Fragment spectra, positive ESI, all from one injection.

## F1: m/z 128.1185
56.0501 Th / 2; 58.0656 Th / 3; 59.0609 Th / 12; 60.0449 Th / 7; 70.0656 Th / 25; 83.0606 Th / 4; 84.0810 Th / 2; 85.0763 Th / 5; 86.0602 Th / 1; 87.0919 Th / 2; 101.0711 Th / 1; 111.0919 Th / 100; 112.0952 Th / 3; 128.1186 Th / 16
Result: Composition C6H14N3+; not identified further. Elutes at 9.6 min.
Peaks: 128.1186: C6H14N3+ (precursor); 111.0919: C6H11N2+ loss of NH3; 85.0763: C4H9N2+ loss of C2H5N; 83.0606: C4H7N2+ loss of C2H7N; 70.0656: C4H8N+ loss of C2H6N2; 59.0609: C2H7N2+ loss of C4H7N
Structure candidates for C6H13N3 [M+H]+, most likely first: 0.10 2-(2-methyl-4,5-dihydroimidazol-1-yl)ethanamine, CC1=NCCN1CCN; 0.90 something else

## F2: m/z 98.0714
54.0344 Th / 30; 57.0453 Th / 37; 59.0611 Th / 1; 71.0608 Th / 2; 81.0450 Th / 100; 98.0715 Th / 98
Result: Composition C4H8N3+; not identified further. Elutes at 9.6 min.
Peaks: 98.0715: C4H8N3+ (precursor); 81.0450: C4H5N2+ loss of NH3; 57.0453: C2H5N2+ loss of C2H3N; 54.0344: C3H4N+ loss of CH4N2

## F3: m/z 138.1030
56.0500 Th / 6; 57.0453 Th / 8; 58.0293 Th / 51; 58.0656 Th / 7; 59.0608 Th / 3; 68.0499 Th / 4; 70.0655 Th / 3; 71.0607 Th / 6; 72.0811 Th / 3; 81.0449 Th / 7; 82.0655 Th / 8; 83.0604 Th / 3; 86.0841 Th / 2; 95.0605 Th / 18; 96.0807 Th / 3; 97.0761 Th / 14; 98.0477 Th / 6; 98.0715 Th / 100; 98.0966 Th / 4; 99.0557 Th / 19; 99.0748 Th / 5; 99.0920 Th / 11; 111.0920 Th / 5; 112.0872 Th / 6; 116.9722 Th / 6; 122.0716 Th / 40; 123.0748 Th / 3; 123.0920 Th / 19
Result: Composition C7H12N3+; not identified further. Elutes at 9.6 min.
Peaks: 122.0716: C6H8N3+ loss of CH4; 112.0872: C5H10N3+ loss of C2H2; 111.0920: C6H11N2+ loss of HCN; 99.0920: C5H11N2+ loss of C2HN; 98.0966: C6H12N+ loss of CN2; 98.0715: C4H8N3+ loss of C3H4; 97.0761: C5H9N2+ loss of C2H3N; 95.0605: C5H7N2+ loss of C2H5N; 82.0655: C5H8N+ loss of C2H4N2; 81.0449: C4H5N2+ loss of C3H7N; 71.0607: C3H7N2+ loss of C4H5N; 58.0656: C3H8N+ loss of C4H4N2; 57.0453: C2H5N2+ loss of C5H7N; 56.0500: C3H6N+ loss of C4H6N2

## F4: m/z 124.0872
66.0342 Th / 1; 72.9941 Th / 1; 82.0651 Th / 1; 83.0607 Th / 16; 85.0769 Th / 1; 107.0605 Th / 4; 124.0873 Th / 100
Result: Composition C6H10N3+; not identified further. Elutes at 9.6 min.
Peaks: 124.0873: C6H10N3+ (precursor); 107.0605: C6H7N2+ loss of NH3; 85.0769: C4H9N2+ loss of C2HN; 83.0607: C4H7N2+ loss of C2H3N; 82.0651: C5H8N+ loss of CH2N2; 66.0342: C4H4N+ loss of C2H6N2

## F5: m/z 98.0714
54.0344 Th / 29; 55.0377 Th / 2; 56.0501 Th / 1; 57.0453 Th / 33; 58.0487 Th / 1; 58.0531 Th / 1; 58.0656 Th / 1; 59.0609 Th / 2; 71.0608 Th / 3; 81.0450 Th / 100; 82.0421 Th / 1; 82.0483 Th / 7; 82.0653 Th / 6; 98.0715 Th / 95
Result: Composition C4H8N3+; not identified further. Elutes at 9.6 min.
Peaks: 98.0715: C4H8N3+ (precursor); 81.0450: C4H5N2+ loss of NH3; 57.0453: C2H5N2+ loss of C2H3N; 54.0344: C3H4N+ loss of CH4N2

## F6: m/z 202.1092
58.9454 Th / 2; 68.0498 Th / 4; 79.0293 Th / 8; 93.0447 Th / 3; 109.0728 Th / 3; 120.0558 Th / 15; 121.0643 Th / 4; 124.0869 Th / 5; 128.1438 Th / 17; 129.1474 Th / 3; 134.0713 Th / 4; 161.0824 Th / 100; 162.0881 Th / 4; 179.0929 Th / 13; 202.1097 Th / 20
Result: Composition C10H12N5+; not identified further. Elutes at 9.6 min.
Peaks: 202.1097: C10H12N5+ (precursor); 161.0824: C8H9N4+ loss of C2H3N; 134.0713: C7H8N3+ loss of C3H4N2; 124.0869: C6H10N3+ loss of C4H2N2; 120.0558: C6H6N3+ loss of C4H6N2; 79.0293: C4H3N2+ loss of C6H9N3; 68.0498: C4H6N+ loss of C6H6N4

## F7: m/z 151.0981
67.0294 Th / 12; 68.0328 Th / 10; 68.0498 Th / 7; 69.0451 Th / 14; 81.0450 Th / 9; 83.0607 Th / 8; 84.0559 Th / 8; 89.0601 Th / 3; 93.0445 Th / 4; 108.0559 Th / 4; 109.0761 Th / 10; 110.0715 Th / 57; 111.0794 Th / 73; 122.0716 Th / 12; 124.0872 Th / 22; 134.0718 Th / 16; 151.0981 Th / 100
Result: Composition C7H11N4+; not identified further. Elutes at 9.6 min.
Peaks: 151.0981: C7H11N4+ (precursor); 134.0718: C7H8N3+ loss of NH3; 124.0872: C6H10N3+ loss of HCN; 122.0716: C6H8N3+ loss of CH3N; 110.0715: C5H8N3+ loss of C2H3N; 109.0761: C6H9N2+ loss of CH2N2; 108.0559: C5H6N3+ loss of C2H5N; 93.0445: C5H5N2+ loss of C2H6N2; 84.0559: C3H6N3+ loss of C4H5N; 83.0607: C4H7N2+ loss of C3H4N2; 81.0450: C4H5N2+ loss of C3H6N2; 69.0451: C3H5N2+ loss of C4H6N2; 68.0498: C4H6N+ loss of C3H5N3; 67.0294: C3H3N2+ loss of C4H8N2

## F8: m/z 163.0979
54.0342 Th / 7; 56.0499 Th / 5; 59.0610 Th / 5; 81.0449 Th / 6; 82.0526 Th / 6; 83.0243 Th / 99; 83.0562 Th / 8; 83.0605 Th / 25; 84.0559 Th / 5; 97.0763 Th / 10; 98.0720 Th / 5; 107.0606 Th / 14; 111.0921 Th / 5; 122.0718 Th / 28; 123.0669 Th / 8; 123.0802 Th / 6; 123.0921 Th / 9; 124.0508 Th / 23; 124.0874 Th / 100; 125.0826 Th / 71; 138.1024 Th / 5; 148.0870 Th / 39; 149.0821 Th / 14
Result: Composition C8H11N4+; not identified further. Elutes at 9.6 min.
Peaks: 149.0821: C7H9N4+ loss of CH2; 125.0826: C5H9N4+ loss of C3H2; 124.0874: C6H10N3+ loss of C2HN; 123.0921: C7H11N2+ loss of CN2; 123.0669: C5H7N4+ loss of C3H4; 122.0718: C6H8N3+ loss of C2H3N; 107.0606: C6H7N2+ loss of C2H4N2; 98.0720: C4H8N3+ loss of C4H3N; 97.0763: C5H9N2+ loss of C3H2N2; 84.0559: C3H6N3+ loss of C5H5N; 83.0605: C4H7N2+ loss of C4H4N2; 81.0449: C4H5N2+ loss of C4H6N2; 59.0610: C2H7N2+ loss of C6H4N2; 56.0499: C3H6N+ loss of C5H5N3; 54.0342: C3H4N+ loss of C5H7N3

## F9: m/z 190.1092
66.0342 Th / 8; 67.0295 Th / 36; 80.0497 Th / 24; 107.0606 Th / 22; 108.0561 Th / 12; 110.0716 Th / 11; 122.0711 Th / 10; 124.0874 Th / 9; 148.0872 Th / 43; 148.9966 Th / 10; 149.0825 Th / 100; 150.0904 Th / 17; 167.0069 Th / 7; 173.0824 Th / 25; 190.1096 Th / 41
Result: Composition C9H12N5+; not identified further. Elutes at 9.6 min.
Peaks: 190.1096: C9H12N5+ (precursor); 173.0824: C9H9N4+ loss of NH3; 150.0904: C7H10N4+•; 149.0825: C7H9N4+ loss of C2H3N; 148.0872: C8H10N3+ loss of CH2N2; 124.0874: C6H10N3+ loss of C3H2N2; 122.0711: C6H8N3+ loss of C3H4N2; 110.0716: C5H8N3+ loss of C4H4N2; 108.0561: C5H6N3+ loss of C4H6N2; 107.0606: C6H7N2+ loss of C3H5N3; 80.0497: C5H6N+ loss of C4H6N4; 67.0295: C3H3N2+ loss of C6H9N3; 66.0342: C4H4N+ loss of C5H8N4

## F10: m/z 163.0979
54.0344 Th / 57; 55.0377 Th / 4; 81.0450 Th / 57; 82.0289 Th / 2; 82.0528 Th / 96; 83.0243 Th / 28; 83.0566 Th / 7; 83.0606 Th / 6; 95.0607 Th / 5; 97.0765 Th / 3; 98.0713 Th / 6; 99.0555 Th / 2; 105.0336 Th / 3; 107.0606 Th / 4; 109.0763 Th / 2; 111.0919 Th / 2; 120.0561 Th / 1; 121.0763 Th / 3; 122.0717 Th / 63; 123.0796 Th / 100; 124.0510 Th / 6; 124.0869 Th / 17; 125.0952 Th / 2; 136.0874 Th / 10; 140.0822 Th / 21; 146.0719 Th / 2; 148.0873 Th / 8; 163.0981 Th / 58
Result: Composition C8H11N4+; not identified further. Elutes at 9.6 min.
Peaks: 163.0981: C8H11N4+ (precursor); 136.0874: C7H10N3+ loss of HCN; 124.0869: C6H10N3+ loss of C2HN; 123.0796: C6H9N3+•; 122.0717: C6H8N3+ loss of C2H3N; 107.0606: C6H7N2+ loss of C2H4N2; 98.0713: C4H8N3+ loss of C4H3N; 95.0607: C5H7N2+ loss of C3H4N2; 83.0606: C4H7N2+ loss of C4H4N2; 81.0450: C4H5N2+ loss of C4H6N2; 54.0344: C3H4N+ loss of C5H7N3

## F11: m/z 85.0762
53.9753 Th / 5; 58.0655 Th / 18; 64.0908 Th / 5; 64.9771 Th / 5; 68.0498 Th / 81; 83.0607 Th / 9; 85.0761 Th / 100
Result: Composition C4H9N2+; not identified further. Elutes at 9.6 min.
Peaks: 85.0761: C4H9N2+ (precursor); 68.0498: C4H6N+ loss of NH3; 58.0655: C3H8N+ loss of HCN

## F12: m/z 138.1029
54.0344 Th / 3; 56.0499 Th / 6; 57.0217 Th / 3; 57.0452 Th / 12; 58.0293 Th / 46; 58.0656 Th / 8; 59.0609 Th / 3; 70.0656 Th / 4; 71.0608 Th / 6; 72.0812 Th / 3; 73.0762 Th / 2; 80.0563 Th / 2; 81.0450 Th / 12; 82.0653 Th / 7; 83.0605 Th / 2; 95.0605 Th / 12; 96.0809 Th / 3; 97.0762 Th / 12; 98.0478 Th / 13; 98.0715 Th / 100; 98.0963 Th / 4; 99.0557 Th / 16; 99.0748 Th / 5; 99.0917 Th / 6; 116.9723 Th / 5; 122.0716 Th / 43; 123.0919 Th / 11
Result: Composition C7H12N3+; not identified further. Elutes at 9.6 min.
Peaks: 122.0716: C6H8N3+ loss of CH4; 99.0917: C5H11N2+ loss of C2HN; 98.0963: C6H12N+ loss of CN2; 98.0715: C4H8N3+ loss of C3H4; 97.0762: C5H9N2+ loss of C2H3N; 95.0605: C5H7N2+ loss of C2H5N; 82.0653: C5H8N+ loss of C2H4N2; 81.0450: C4H5N2+ loss of C3H7N; 71.0608: C3H7N2+ loss of C4H5N; 58.0656: C3H8N+ loss of C4H4N2; 57.0452: C2H5N2+ loss of C5H7N; 56.0499: C3H6N+ loss of C4H6N2

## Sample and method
Organism or sample type: Homo sapiens
Mass spectrometer: Q Exactive
Material: tooth crown (enamel and dentin)
Treatment: hydrogen peroxide bleaching
Method: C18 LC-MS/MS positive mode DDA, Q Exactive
Project: phase 3 300 human teeth samples
MassIVE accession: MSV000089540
